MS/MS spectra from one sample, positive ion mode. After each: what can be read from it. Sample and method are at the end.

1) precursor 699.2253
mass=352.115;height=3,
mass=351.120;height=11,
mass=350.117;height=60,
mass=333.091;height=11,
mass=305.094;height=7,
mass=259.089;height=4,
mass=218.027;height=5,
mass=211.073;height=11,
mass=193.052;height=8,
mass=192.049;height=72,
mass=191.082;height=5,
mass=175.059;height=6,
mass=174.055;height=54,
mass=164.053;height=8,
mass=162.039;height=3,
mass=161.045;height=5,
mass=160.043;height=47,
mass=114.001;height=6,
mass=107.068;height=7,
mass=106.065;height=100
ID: Ion formula C32H39N6O8S2+; adduct and structure open. Class: Lactams. Confidence 1.00. Elutes at 1.8 min.
Assigned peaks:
106.065: C7H8N+
114.001: C4H4NOS+
160.043: C6H10NO2S+
164.053: C9H10NS+
174.055: C10H8NO2+
191.082: C10H11N2O2+
192.049: C10H10NOS+

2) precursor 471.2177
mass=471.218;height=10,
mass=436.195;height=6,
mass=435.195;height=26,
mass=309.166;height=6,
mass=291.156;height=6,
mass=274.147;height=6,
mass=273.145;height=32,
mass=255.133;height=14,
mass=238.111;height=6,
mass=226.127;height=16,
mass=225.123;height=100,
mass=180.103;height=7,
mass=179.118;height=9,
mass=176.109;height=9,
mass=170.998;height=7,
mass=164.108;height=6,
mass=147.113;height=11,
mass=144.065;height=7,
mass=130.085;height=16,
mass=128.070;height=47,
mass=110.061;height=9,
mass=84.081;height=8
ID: Ion formula C18H35N2O12+; adduct and structure open. Confidence 0.98. Elutes at 0.3 min.
Assigned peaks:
84.081: C5H10N+
110.061: C6H8NO+
128.070: C6H10NO2+
130.085: C6H12NO2+
144.065: C6H10NO3+
147.113: C6H15N2O2+
164.108: C10H14NO+
179.118: C10H15N2O+
180.103: C10H14NO2+
225.123: C11H17N2O3+
255.133: C12H19N2O4+
273.145: C12H21N2O5+
291.156: C12H23N2O6+
309.166: C12H25N2O7+
435.195: C18H31N2O10+ (loss of 2 H2O)
471.218: C18H35N2O12+ precursor

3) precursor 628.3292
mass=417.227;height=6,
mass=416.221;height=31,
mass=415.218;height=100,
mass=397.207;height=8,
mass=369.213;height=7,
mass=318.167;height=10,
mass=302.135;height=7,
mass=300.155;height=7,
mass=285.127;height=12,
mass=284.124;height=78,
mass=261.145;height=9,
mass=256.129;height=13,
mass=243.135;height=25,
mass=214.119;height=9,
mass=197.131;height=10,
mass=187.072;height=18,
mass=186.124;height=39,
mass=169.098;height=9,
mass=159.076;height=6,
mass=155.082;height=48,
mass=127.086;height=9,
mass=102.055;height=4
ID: Likely formula C27H45N7O10 ([M+H]+, ion C27H46N7O10+). Confidence 0.98. Elutes at 1.9 min.
Possible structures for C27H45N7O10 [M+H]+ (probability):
8% CCC(C)C(NC(=O)C(CCC(=O)O)NC(=O)CNC(=O)C1CCCN1C(=O)C(NC(=O)C(N)CC(N)=O)C(C)C)C(=O)O (in silico)
3% CC(C)CC(NC(=O)C(CCC(=O)O)NC(=O)CNC(=O)C1CCCN1C(=O)C(NC(=O)C(N)CC(N)=O)C(C)C)C(=O)O (in silico)
89% other
Assigned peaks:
102.055: C4H8NO2+
127.086: C6H11N2O+
155.082: C7H11N2O2+
159.076: C6H11N2O3+
169.098: C8H13N2O2+
186.124: C8H16N3O2+
214.119: C9H16N3O3+
415.218: C18H31N4O7+

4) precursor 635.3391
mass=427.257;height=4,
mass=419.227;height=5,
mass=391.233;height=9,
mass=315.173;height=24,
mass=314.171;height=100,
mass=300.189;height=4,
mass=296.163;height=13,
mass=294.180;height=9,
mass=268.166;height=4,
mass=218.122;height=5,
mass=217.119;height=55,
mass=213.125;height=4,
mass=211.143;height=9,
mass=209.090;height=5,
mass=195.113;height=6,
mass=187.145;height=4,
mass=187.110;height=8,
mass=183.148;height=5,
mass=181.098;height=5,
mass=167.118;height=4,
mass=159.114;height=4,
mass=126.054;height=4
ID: Likely formula C30H46N6O9 ([M+H]+, ion C30H47N6O9+). Confidence 0.90. Elutes at 1.9 min.
Possible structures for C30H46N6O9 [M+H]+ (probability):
13% CC(C)CC(NC(=O)C1CCCN1C(=O)C1CCC(=O)N1)C(=O)N1CCCC1C(=O)N1CCCC1C(=O)NC(C(=O)O)C(C)O (in silico)
3% CCC(C)C(NC(=O)C1CCCN1C(=O)C1CCC(=O)N1)C(=O)N1CCCC1C(=O)N1CCCC1C(=O)NC(C(=O)O)C(C)O (in silico)
84% other
Assigned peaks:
126.054: C6H8NO2+
167.118: C9H15N2O+
181.098: C9H13N2O2+
195.113: C10H15N2O2+
294.180: C15H24N3O3+
314.171: C14H24N3O5+

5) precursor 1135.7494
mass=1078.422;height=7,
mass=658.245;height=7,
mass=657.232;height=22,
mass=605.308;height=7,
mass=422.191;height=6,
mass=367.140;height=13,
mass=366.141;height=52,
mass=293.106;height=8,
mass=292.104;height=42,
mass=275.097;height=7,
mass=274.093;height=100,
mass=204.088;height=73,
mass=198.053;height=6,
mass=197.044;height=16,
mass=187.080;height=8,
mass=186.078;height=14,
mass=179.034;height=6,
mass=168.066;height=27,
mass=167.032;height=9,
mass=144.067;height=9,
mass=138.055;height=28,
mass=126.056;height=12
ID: Unknown. Elutes at 1.0 min.

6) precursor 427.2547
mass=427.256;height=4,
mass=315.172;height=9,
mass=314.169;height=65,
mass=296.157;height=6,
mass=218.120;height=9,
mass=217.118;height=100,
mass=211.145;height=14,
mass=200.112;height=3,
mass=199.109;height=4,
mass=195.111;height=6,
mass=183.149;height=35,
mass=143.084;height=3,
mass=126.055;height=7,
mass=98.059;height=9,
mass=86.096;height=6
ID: Likely formula C20H34N4O6 ([M+H]+, ion C20H35N4O6+). Class: Polypeptides. Confidence 0.96. Elutes at 1.6 min.
Possible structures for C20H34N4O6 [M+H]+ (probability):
12% CC(C)CC(N)C(=O)N1CCCC1C(=O)N1CCCC1C(=O)NC(C(=O)O)C(C)O (in silico)
8% CCC(C)C(N)C(=O)N1CCCC1C(=O)N1CCCC1C(=O)NC(C(=O)O)C(C)O (in silico)
80% other
Assigned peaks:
86.096: C5H12N+
126.055: C6H8NO2+
183.149: C10H19N2O+
211.145: C11H19N2O2+
217.118: C9H17N2O4+
314.169: C14H24N3O5+
427.256: C20H35N4O6+ precursor

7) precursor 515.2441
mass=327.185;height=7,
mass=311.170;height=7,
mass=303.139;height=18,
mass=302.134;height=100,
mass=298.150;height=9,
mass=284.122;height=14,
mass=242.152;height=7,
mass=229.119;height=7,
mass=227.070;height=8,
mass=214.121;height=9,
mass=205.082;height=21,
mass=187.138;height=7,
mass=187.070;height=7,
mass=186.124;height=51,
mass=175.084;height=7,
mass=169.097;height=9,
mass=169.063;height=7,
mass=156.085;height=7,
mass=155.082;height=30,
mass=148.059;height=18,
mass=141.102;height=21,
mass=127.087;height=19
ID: Likely formula C21H34N6O9 ([M+H]+, ion C21H35N6O9+). Class: Carboxylic acids and derivatives. Confidence 0.92. Elutes at 1.1 min.
Possible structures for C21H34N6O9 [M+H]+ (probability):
21% CC(C)C(NC(=O)C(N)CC(N)=O)C(=O)N1CCCC1C(=O)NCC(=O)NC(CCC(=O)O)C(=O)O (in silico)
79% other
Assigned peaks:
127.087: C6H11N2O+
141.102: C7H13N2O+
155.082: C7H11N2O2+
169.097: C8H13N2O2+
186.124: C8H16N3O2+
187.070: C7H11N2O4+
227.070: C14H11O3+
302.134: C12H20N3O6+
327.185: C11H27N4O7+

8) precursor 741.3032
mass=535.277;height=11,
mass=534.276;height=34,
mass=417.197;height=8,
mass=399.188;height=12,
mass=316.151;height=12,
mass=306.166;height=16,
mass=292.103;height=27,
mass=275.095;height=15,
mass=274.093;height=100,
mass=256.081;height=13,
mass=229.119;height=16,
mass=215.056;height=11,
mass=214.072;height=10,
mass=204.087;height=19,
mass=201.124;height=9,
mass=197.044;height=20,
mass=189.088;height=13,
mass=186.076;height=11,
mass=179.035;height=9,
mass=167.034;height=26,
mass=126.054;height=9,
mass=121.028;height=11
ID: No confident match or formula. Elutes at 1.6 min.

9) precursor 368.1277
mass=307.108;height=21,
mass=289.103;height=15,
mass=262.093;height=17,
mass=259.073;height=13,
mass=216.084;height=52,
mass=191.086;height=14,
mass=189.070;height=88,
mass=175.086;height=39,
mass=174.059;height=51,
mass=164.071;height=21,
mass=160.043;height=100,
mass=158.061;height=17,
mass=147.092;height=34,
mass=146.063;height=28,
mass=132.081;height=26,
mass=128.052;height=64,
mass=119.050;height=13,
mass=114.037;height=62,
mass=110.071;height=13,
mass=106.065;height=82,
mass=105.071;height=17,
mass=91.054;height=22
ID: Likely formula C16H21N3O5S ([M+H]+, ion C16H22N3O5S+). Class: Carboxylic acids and derivatives. Confidence 0.94. Elutes at 1.2 min.
Possible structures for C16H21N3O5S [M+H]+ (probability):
48% CC1(C)SC(C(NC(=O)C(N)c2ccccc2)C(=O)O)NC1C(=O)O
52% other
Assigned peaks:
91.054: C7H7+
105.071: C8H9+
106.065: C7H8N+
110.071: C5H8N3+
114.037: C5H8NS+
119.050: C8H7O+
128.052: C6H10NS+
132.081: C9H10N+
146.063: C6H12NOS+
147.092: C9H11N2+
158.061: C10H8NO+
160.043: C6H10NO2S+
164.071: C9H10NO2+
174.059: C7H12NO2S+
175.086: C10H11N2O+
216.084: C13H14NS+

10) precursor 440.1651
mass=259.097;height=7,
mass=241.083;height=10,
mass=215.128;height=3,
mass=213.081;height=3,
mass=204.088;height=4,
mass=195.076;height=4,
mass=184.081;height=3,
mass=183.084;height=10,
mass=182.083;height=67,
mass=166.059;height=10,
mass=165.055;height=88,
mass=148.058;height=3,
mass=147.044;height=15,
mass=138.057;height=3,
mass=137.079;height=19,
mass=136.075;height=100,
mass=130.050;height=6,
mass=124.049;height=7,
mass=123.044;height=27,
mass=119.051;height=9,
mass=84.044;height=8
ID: Likely formula C19H25N3O9 ([M+H]+, ion C19H26N3O9+). Class: Carboxylic acids and derivatives. Confidence 0.97. Elutes at 0.5 min.
Possible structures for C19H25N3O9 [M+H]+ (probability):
43% Glu-Glu-Tyr, NC(CCC(=O)O)C(=O)NC(CCC(=O)O)C(=O)NC(Cc1ccc(O)cc1)C(=O)O
57% other
Assigned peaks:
84.044: C4H6NO+
123.044: C7H7O2+
130.050: C5H8NO3+
136.075: C8H10NO+
147.044: C9H7O2+
165.055: C9H9O3+
195.076: C9H11N2O3+
241.083: C10H13N2O5+
259.097: C15H15O4+

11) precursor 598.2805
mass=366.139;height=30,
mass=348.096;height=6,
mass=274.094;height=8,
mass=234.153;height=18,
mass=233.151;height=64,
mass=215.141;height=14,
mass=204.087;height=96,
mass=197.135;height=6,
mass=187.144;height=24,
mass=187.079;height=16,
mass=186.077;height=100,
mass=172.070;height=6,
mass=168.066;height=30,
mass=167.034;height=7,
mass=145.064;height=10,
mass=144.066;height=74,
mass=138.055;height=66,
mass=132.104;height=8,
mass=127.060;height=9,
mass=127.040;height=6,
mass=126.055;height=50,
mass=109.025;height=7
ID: Likely formula C24H43N3O14 ([M+H]+, ion C24H44N3O14+). Class: Organooxygen compounds. Confidence 0.96. Elutes at 0.8 min.
Possible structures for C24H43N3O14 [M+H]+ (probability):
8% CCC(C)C(NC(=O)C(N)C(C)OC1OC(CO)C(O)C(OC2OC(CO)C(O)C(O)C2O)C1NC(C)=O)C(=O)O (in silico)
4% CC(=O)NC1C(OC(C)C(N)C(=O)NC(CC(C)C)C(=O)O)OC(CO)C(O)C1OC1OC(CO)C(O)C(O)C1O (in silico)
88% other
Assigned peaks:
126.055: C6H8NO2+
127.040: C6H7O3+
138.055: C7H8NO2+
144.066: C6H10NO3+
145.064: C10H9O+
167.034: C8H7O4+
168.066: C8H10NO3+
186.077: C8H12NO4+
187.144: C9H19N2O2+
204.087: C8H14NO5+
233.151: C10H21N2O4+
366.139: C14H24NO10+

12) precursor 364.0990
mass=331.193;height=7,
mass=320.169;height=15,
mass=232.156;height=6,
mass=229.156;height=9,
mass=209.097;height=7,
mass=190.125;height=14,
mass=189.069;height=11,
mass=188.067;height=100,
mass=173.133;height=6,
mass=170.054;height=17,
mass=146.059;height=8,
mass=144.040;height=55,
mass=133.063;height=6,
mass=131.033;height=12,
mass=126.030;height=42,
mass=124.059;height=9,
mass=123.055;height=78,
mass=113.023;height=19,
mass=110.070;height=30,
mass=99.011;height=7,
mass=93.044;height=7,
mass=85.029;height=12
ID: Likely formula C12H17N3O10 ([M+H]+, ion C12H18N3O10+). Class: Organooxygen compounds. Confidence 0.93. Elutes at 0.7 min.
Possible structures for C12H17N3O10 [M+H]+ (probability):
48% O=C(O)C1OC(OCCn2c([N+](=O)[O-])cnc2CO)C(O)C(O)C1O
8% O=C(O)C1OC(OCc2ncc([N+](=O)[O-])n2CCO)C(O)C(O)C1O (in silico)
44% other
Assigned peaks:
85.029: C4H5O2+
93.044: C5H5N2+
110.070: C5H8N3+
113.023: C5H5O3+
123.055: C6H7N2O+
126.030: C4H4N3O2+
131.033: C5H7O4+
144.040: C4H6N3O3+
146.059: C9H8NO+
188.067: C6H10N3O4+

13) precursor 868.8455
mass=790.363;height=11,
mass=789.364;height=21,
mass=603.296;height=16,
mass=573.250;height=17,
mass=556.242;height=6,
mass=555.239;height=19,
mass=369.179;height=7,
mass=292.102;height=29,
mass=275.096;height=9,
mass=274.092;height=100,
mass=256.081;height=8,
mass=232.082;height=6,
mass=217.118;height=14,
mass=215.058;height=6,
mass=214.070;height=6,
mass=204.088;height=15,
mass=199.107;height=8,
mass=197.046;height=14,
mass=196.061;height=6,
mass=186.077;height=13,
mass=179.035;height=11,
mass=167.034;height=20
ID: Unknown. Elutes at 0.9 min.

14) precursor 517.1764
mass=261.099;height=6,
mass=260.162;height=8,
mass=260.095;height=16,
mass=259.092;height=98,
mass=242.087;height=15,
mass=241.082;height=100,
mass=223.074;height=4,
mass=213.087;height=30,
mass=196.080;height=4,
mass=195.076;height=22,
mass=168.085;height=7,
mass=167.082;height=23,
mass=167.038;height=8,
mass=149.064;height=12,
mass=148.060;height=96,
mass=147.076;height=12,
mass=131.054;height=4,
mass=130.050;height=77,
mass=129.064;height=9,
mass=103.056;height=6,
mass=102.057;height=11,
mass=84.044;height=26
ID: Ion formula C20H29N4O12+; adduct and structure open. Class: Carboxylic acids and derivatives. Confidence 0.92. Elutes at 0.5 min.
Assigned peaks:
84.044: C4H6NO+
130.050: C5H8NO3+
147.076: C5H11N2O3+
148.060: C5H10NO4+
167.082: C8H11N2O2+
195.076: C9H11N2O3+
213.087: C9H13N2O4+
241.082: C10H13N2O5+
259.092: C10H15N2O6+

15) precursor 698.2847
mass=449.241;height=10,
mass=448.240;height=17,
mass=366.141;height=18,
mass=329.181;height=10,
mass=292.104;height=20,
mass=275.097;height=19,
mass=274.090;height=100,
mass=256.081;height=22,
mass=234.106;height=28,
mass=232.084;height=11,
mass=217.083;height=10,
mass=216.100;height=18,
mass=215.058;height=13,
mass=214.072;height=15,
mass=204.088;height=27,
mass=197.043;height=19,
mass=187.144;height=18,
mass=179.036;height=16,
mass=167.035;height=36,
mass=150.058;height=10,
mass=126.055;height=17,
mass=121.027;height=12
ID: Unassigned. Elutes at 1.1 min.

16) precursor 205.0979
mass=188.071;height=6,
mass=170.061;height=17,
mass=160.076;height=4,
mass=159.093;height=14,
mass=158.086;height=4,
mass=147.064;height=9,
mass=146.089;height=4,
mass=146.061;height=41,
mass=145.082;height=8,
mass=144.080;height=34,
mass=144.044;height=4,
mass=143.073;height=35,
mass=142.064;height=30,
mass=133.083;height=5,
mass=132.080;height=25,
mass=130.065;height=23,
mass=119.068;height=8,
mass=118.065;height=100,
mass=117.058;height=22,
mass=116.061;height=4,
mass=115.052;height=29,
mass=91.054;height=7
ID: Tryptophan, C11H12N2O2, [M+H]+, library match (level 2). SMILES NC(Cc1c[nH]c2ccccc12)C(=O)O. Class: Organoheterocyclic compounds > Indoles and derivatives. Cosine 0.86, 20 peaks. Elutes at 1.1 min.
Assigned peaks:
91.054: C7H7+
118.065: C8H8N+ from *c1c[nH]c2ccccc12
130.065: C9H8N+ indolylmethyl (quinolinium)
132.080: C9H10N+ from *Cc1c[nH]c2ccccc12
142.064: C10H8N+ (loss of CH5NO2)
144.080: C10H10N+ (loss of CH3NO2)
146.061: C9H8NO+ (loss of C2H5NO)
170.061: C11H8NO+ (loss of H2O + NH3)

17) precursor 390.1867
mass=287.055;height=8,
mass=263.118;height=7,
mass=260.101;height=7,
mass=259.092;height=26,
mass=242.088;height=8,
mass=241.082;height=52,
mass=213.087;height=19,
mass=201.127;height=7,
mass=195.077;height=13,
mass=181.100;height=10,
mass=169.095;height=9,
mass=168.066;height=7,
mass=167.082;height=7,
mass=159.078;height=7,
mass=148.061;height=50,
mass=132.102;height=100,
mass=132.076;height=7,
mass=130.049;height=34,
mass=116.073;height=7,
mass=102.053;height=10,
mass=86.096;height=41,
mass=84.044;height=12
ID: Likely formula C16H27N3O8 ([M+H]+, ion C16H28N3O8+). Class: Polypeptides. Confidence 0.95. Elutes at 0.4 min.
Possible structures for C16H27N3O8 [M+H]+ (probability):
13% Glu-Glu-Ile, CCC(C)C(NC(=O)C(CCC(=O)O)NC(=O)C(N)CCC(=O)O)C(=O)O
9% Glu-Glu-Leu, CC(C)CC(NC(=O)C(CCC(=O)O)NC(=O)C(N)CCC(=O)O)C(=O)O
78% other
Assigned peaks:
84.044: C4H6NO+
86.096: C5H12N+
130.049: C5H8NO3+
132.076: C4H10N3O2+
132.102: C6H14NO2+
148.061: C5H10NO4+
167.082: C8H11N2O2+
168.066: C8H10NO3+
181.100: C14H13+
195.077: C9H11N2O3+
201.127: C14H17O+
213.087: C9H13N2O4+
241.082: C10H13N2O5+
259.092: C10H15N2O6+
260.101: C13H14N3O3+

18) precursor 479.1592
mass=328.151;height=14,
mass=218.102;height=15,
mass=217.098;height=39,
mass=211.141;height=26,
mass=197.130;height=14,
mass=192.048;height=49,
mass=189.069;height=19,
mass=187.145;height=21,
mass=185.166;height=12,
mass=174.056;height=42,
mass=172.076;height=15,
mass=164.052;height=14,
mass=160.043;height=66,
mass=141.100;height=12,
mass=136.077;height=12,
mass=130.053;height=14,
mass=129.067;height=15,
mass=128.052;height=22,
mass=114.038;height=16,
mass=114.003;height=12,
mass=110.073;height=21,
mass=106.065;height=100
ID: Ion formula C21H27N4O7S+; adduct and structure open. Class: Peptidomimetics. Confidence 1.00. Elutes at 1.9 min.
Possible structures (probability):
30% Lenampicillin, Cc1oc(=O)oc1COC(=O)C1N2C(=O)C(NC(=O)C(N)c3ccccc3)C2SC1(C)C as [M+NH4]+
7% CC1(C)SC2C(NC(=O)C(NC(=O)CCC(N)C(=O)O)c3ccccc3)C(=O)N2C1C(=O)O as [M+H]+ (in silico)
63% other
Assigned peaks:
106.065: C7H8N+
114.038: C5H8NS+
128.052: C6H10NS+
136.077: C8H10NO+
160.043: C6H10NO2S+
164.052: C9H10NS+
172.076: C11H10NO+
185.166: C10H21N2O+
187.145: C9H19N2O2+
192.048: C10H10NOS+
211.141: C6H19N4O4+
217.098: C12H13N2O2+
328.151: C14H22N3O6+

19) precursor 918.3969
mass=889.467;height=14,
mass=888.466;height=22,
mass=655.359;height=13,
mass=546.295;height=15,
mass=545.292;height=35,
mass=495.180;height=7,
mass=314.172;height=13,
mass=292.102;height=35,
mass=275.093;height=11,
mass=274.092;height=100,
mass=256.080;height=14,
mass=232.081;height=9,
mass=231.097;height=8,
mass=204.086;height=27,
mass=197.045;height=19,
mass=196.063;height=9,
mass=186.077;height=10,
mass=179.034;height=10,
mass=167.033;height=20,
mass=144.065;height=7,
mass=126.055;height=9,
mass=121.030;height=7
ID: Not annotated. Elutes at 1.9 min.

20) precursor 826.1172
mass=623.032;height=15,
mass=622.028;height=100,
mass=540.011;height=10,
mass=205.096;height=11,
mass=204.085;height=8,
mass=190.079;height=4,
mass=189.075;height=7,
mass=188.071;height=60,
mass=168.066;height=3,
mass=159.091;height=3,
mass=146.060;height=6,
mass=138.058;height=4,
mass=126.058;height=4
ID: Unknown. Elutes at 1.1 min.

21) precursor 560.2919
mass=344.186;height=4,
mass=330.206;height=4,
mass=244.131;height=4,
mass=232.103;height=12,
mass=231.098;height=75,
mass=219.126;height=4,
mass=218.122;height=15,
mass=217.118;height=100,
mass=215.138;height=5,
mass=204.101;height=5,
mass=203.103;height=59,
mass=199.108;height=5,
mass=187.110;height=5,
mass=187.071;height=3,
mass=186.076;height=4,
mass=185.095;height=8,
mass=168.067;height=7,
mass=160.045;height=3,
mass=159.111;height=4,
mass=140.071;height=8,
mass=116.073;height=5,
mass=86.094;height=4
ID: Likely formula C24H41N5O10 ([M+H]+, ion C24H42N5O10+). Class: Polypeptides. Confidence 0.97. Elutes at 1.8 min.
Possible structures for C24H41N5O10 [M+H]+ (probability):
12% CCC(C)C(NC(=O)C(CCC(=O)O)NC(=O)C(N)C(C)O)C(=O)N1CCCC1C(=O)NC(C(=O)O)C(C)O (in silico)
7% CC(C)CC(NC(=O)C(CCC(=O)O)NC(=O)C(N)C(C)O)C(=O)N1CCCC1C(=O)NC(C(=O)O)C(C)O (in silico)
81% other
Assigned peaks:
140.071: C7H10NO2+
185.095: C13H13O+
199.108: C9H15N2O3+
203.103: C8H15N2O4+
204.101: C12H14NO2+
215.138: C10H19N2O3+
217.118: C9H17N2O4+
231.098: C9H15N2O5+
330.206: C20H28NO3+

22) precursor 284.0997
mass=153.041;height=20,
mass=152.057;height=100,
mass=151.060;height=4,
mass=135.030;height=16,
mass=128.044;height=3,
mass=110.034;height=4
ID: Likely formula C10H13N5O5 ([M+H]+, ion C10H14N5O5+). Class: Purine nucleosides. Confidence 1.00. Elutes at 0.6 min.
Possible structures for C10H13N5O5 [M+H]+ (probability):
43% Guanosine, Nc1nc2c(ncn2C2OC(CO)C(O)C2O)c(=O)[nH]1
57% other
Assigned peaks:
152.057: C5H6N5O+
153.041: C5H5N4O2+

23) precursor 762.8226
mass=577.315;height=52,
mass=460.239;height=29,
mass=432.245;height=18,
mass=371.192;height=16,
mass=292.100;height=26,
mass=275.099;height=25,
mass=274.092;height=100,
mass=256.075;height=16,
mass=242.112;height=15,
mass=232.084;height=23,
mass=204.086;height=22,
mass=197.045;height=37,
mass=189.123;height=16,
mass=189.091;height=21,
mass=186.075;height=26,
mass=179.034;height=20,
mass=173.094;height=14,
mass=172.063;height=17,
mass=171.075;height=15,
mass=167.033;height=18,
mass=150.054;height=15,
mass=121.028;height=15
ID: No annotation. Elutes at 1.3 min.

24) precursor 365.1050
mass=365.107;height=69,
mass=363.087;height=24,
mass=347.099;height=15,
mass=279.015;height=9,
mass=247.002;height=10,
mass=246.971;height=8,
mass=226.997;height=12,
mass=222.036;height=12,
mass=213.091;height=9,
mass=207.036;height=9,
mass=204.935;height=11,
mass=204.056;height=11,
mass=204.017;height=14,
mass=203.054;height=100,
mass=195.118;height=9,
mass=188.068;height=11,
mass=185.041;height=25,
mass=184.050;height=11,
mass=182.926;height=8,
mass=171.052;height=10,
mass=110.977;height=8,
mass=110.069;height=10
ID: Ion formula C12H22NaO11+; adduct and structure open. Confidence 0.94. Elutes at 0.3 min.
Assigned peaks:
185.041: C6H10NaO5+
203.054: C6H12NaO6+
365.107: C12H22NaO11+ precursor

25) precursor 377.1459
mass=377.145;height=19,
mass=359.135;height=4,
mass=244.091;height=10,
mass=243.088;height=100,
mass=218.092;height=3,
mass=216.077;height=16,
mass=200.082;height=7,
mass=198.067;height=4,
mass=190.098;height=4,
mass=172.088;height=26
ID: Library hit: Riboflavin; C17H20N4O6; [M+H]+; Cc1cc2nc3c(=O)[nH]c(=O)nc-3n(CC(O)C(O)C(O)CO)c2cc1C. (Organoheterocyclic compounds > Pteridines and derivatives). Elutes at 1.9 min.
Assigned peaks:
172.088: C10H10N3+
190.098: C10H12N3O+
198.067: C11H8N3O+
200.082: C11H10N3O+
216.077: C11H10N3O2+
218.092: C11H12N3O2+
377.145: C17H21N4O6+ precursor

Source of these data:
Organism or sample type: Mus musculus
Acquired on: impact
Sample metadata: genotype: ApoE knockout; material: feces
Title: ApoE-Knockout Mice Hypoxia Antibiotics
Keywords: Fecal, Mouse, Hypoxia
